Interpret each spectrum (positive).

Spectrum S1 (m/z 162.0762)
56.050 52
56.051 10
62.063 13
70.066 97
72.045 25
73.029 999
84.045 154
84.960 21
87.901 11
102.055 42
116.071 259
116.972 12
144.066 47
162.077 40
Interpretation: Ion formula C6H12NO4+; adduct and structure open. Retention 1.0 min. CE 35.
Peak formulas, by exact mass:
56.050 = C3H6N+ loss of C3H6O4
70.066 = C4H8N+ loss of C2H4O4
73.029 = C3H5O2+ loss of C3H7NO2
84.045 = C4H6NO+ loss of C2H6O3
102.055 = C4H8NO2+ loss of C2H4O2
116.071 = C5H10NO2+ loss of CH2O2
144.066 = C6H10NO3+ loss of H2O
162.077 = C6H12NO4+ precursor

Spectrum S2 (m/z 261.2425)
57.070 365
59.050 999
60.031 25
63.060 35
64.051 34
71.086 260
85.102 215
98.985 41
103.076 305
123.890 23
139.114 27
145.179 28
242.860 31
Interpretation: C15H33O3+; most likely C15H32O3 as [M+H]+. No structure assigned. Likely class: Organooxygen compounds. Retention 1.0 min. CE 35.
Peak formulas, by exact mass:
57.070 = C4H9+
59.050 = C3H7O+
71.086 = C5H11+ loss of C10H22O3
85.102 = C6H13+ loss of C9H20O3
103.076 = C5H11O2+ loss of C10H22O
Candidates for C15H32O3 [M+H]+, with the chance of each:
1-[2-(2-methoxyethoxy)ethoxy]decane, CCCCCCCCCCOCCOCCOC 0.45
something else 0.55

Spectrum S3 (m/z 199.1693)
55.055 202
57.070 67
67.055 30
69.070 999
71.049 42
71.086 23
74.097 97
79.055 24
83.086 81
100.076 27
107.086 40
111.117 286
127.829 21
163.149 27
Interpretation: Ion formula C12H23O2+; adduct and structure open. Retention 1.0 min. CE 35.
Peak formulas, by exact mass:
55.055 = C4H7+ loss of C8H16O2
57.070 = C4H9+ loss of C8H14O2
69.070 = C5H9+ loss of C7H14O2
71.049 = C4H7O+ loss of C8H16O
83.086 = C6H11+ loss of C6H12O2
111.117 = C8H15+ loss of C4H8O2

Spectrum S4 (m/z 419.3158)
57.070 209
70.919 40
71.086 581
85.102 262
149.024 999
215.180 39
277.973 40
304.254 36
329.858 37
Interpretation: Formula C26H42O4 ([M+H]+), rings plus double bonds: 6. No structure assigned. Retention 1.0 min. CE 35.
Peak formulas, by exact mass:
57.070 = C4H9+
71.086 = C5H11+
85.102 = C6H13+
149.024 = C8H5O3+

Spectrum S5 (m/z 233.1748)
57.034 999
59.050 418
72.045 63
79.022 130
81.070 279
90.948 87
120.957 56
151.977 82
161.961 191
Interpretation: Ion formula C12H25O4+; adduct and structure open. Retention 1.0 min. CE 35.
Peak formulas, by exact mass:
57.034 = C3H5O+ loss of C9H20O3
59.050 = C3H7O+ loss of C9H18O3
81.070 = C6H9+ loss of C6H16O4
Candidates, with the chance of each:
C=CCOCC(C)OCC(C)OCC(C)O as [M+H]+ 0.05
Tetrapropylene glycol, CC(O)COC(C)COC(C)COC(C)CO as [M+H-H2O]+ 0.05
something else 0.90

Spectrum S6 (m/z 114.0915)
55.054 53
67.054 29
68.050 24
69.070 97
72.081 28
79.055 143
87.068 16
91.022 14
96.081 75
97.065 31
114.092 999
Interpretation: Ion formula C6H12NO+; adduct and structure open. Retention 1.0 min. CE 35.
Peak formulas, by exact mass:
55.054 = C4H7+ loss of C2H5NO
67.054 = C5H7+ loss of CH5NO
68.050 = C4H6N+ loss of C2H6O
69.070 = C5H9+ loss of CH3NO
72.081 = C4H10N+ loss of C2H2O
79.055 = C6H7+ loss of H2O + NH3
96.081 = C6H10N+ loss of H2O
97.065 = C6H9O+ loss of NH3
114.092 = C6H12NO+ precursor

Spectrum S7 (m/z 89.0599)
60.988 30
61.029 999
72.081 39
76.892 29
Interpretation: Ion formula C4H9O2+; adduct and structure open. Retention 1.0 min. CE 35.
Peak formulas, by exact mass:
61.029 = C2H5O2+ loss of C2H4

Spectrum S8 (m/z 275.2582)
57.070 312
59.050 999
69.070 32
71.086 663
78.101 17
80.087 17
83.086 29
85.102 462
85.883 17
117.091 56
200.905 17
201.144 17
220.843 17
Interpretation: C16H35O3+; most likely C16H34O3 as [M+H]+. No structure assigned. Retention 1.0 min. CE 35.
Peak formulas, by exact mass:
57.070 = C4H9+
59.050 = C3H7O+
71.086 = C5H11+
85.102 = C6H13+ loss of C10H22O3
117.091 = C6H13O2+ loss of C10H22O
Candidates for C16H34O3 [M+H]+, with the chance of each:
1-(1-decoxypropan-2-yloxy)propan-2-ol, CCCCCCCCCCOCC(C)OCC(C)O 0.11
CC(C)CCCC(C)CCOCC(C)OCC(C)O (in silico) 0.08
something else 0.81

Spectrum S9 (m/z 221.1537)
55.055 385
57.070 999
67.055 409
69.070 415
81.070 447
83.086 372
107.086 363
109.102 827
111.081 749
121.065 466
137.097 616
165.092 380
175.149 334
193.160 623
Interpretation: Ion formula C14H21O2+; adduct and structure open. Retention 1.1 min. CE 35.
Peak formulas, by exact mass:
55.055 = C4H7+ loss of C10H14O2
57.070 = C4H9+ loss of C10H12O2
67.055 = C5H7+ loss of C9H14O2
69.070 = C5H9+ loss of C9H12O2
81.070 = C6H9+ loss of C8H12O2
83.086 = C6H11+ loss of C8H10O2
107.086 = C8H11+ loss of C6H10O2
109.102 = C8H13+ loss of C6H8O2
111.081 = C7H11O+ loss of C7H10O
121.065 = C8H9O+ loss of C6H12O
137.097 = C9H13O+ loss of C5H8O
165.092 = C10H13O2+ loss of C4H8
175.149 = C13H19+ loss of CH2O2
193.160 = C13H21O+ loss of CO

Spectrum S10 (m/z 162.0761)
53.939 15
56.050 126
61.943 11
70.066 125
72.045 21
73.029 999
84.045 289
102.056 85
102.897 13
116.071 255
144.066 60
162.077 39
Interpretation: Ion formula C6H12NO4+; adduct and structure open. Retention 1.1 min. CE 35.
Peak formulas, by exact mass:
56.050 = C3H6N+ loss of C3H6O4
70.066 = C4H8N+ loss of C2H4O4
73.029 = C3H5O2+ loss of C3H7NO2
84.045 = C4H6NO+ loss of C2H6O3
102.056 = C4H8NO2+ loss of C2H4O2
116.071 = C5H10NO2+ loss of CH2O2
144.066 = C6H10NO3+ loss of H2O
162.077 = C6H12NO4+ precursor

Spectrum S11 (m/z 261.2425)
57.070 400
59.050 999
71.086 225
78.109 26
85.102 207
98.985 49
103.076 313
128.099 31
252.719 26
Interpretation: C15H33O3+; most likely C15H32O3 as [M+H]+. No structure assigned. Likely class: Organooxygen compounds. Retention 1.1 min. CE 35.
Peak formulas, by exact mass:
57.070 = C4H9+
59.050 = C3H7O+
71.086 = C5H11+ loss of C10H22O3
85.102 = C6H13+ loss of C9H20O3
103.076 = C5H11O2+ loss of C10H22O
Candidates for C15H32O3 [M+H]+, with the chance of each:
1-[2-(2-methoxyethoxy)ethoxy]decane, CCCCCCCCCCOCCOCCOC 0.45
something else 0.55

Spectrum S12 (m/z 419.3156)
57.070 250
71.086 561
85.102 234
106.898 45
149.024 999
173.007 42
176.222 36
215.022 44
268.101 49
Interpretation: Formula C26H42O4 ([M+H]+), rings plus double bonds: 6. No structure assigned. Retention 1.1 min. CE 35.
Peak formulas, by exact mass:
57.070 = C4H9+
71.086 = C5H11+
85.102 = C6H13+
149.024 = C8H5O3+

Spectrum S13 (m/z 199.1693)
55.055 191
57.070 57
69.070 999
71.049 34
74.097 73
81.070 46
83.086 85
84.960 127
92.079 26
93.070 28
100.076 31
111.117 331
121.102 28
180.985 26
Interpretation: Ion formula C12H23O2+; adduct and structure open. Retention 1.1 min. CE 35.
Peak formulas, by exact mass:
55.055 = C4H7+ loss of C8H16O2
57.070 = C4H9+ loss of C8H14O2
69.070 = C5H9+ loss of C7H14O2
81.070 = C6H9+ loss of C6H14O2
83.086 = C6H11+ loss of C6H12O2
111.117 = C8H15+ loss of C4H8O2

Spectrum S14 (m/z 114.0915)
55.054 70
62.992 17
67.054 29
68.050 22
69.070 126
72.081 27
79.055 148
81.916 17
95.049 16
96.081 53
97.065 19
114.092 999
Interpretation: Ion formula C6H12NO+; adduct and structure open. Retention 1.1 min. CE 35.
Peak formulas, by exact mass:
55.054 = C4H7+ loss of C2H5NO
67.054 = C5H7+ loss of CH5NO
68.050 = C4H6N+ loss of C2H6O
69.070 = C5H9+ loss of CH3NO
72.081 = C4H10N+ loss of C2H2O
79.055 = C6H7+ loss of H2O + NH3
96.081 = C6H10N+ loss of H2O
97.065 = C6H9O+ loss of NH3
114.092 = C6H12NO+ precursor

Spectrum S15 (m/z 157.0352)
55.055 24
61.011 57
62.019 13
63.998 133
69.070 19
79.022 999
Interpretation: Ion formula C4H13O2S2+; adduct and structure open. Retention 1.1 min. CE 35.
Peak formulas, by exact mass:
61.011 = C2H5S+ loss of C2H8O2S
79.022 = C2H7OS+ loss of C2H6OS

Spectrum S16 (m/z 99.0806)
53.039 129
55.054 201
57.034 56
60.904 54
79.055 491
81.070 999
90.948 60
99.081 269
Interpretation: C6H11O+; most likely C6H10O as [M+H]+. No structure assigned. Retention 1.1 min. CE 35.
Peak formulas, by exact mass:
53.039 = C4H5+ loss of C2H6O
55.054 = C4H7+ loss of C2H4O
57.034 = C3H5O+ loss of C3H6
81.070 = C6H9+ loss of H2O
99.081 = C6H11O+ precursor
Candidates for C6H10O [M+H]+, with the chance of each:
Cyclohexanone, O=C1CCCCC1 0.21
3-methylcyclopentanone, CC1CCC(=O)C1 0.08
4-hexen-3-one, CC=CC(=O)CC 0.07
something else 0.64

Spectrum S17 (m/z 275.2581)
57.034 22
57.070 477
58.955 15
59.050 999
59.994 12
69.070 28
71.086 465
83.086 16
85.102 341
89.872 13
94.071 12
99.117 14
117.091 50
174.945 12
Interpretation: C16H35O3+; most likely C16H34O3 as [M+H]+. No structure assigned. Retention 1.1 min. CE 35.
Peak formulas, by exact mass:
57.070 = C4H9+
59.050 = C3H7O+
71.086 = C5H11+
85.102 = C6H13+ loss of C10H22O3
117.091 = C6H13O2+ loss of C10H22O
Candidates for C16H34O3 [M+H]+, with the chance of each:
1-(1-decoxypropan-2-yloxy)propan-2-ol, CCCCCCCCCCOCC(C)OCC(C)O 0.11
CC(C)CCCC(C)CCOCC(C)OCC(C)O (in silico) 0.08
something else 0.81

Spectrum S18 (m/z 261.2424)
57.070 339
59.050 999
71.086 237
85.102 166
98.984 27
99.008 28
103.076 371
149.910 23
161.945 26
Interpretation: C15H33O3+; most likely C15H32O3 as [M+H]+. No structure assigned. Likely class: Organooxygen compounds. Retention 1.1 min. CE 35.
Peak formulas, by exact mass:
57.070 = C4H9+
59.050 = C3H7O+
71.086 = C5H11+ loss of C10H22O3
85.102 = C6H13+ loss of C9H20O3
103.076 = C5H11O2+ loss of C10H22O
Candidates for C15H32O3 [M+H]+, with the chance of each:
1-[2-(2-methoxyethoxy)ethoxy]decane, CCCCCCCCCCOCCOCCOC 0.45
something else 0.55

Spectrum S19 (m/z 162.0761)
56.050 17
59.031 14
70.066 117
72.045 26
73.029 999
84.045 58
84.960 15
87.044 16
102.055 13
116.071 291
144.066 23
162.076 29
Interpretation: Ion formula C6H12NO4+; adduct and structure open. Retention 1.2 min. CE 35.
Peak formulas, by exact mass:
70.066 = C4H8N+ loss of C2H4O4
73.029 = C3H5O2+ loss of C3H7NO2
84.045 = C4H6NO+ loss of C2H6O3
116.071 = C5H10NO2+ loss of CH2O2
162.076 = C6H12NO4+ precursor

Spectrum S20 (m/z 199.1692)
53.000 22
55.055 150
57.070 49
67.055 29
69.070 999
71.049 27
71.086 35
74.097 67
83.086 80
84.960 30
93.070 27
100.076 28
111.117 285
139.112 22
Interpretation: Ion formula C12H23O2+; adduct and structure open. Retention 1.2 min. CE 35.
Peak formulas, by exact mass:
55.055 = C4H7+ loss of C8H16O2
57.070 = C4H9+ loss of C8H14O2
69.070 = C5H9+ loss of C7H14O2
83.086 = C6H11+ loss of C6H12O2
111.117 = C8H15+ loss of C4H8O2

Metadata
Sample origin: Vibrio cholerae
MS platform: Thermo Fusion Orbitrap
Sample metadata: material: bacterial cells; method: rp pos; strain: N16961 background; factor: mutanat; sample source: Bacterial origin
Study: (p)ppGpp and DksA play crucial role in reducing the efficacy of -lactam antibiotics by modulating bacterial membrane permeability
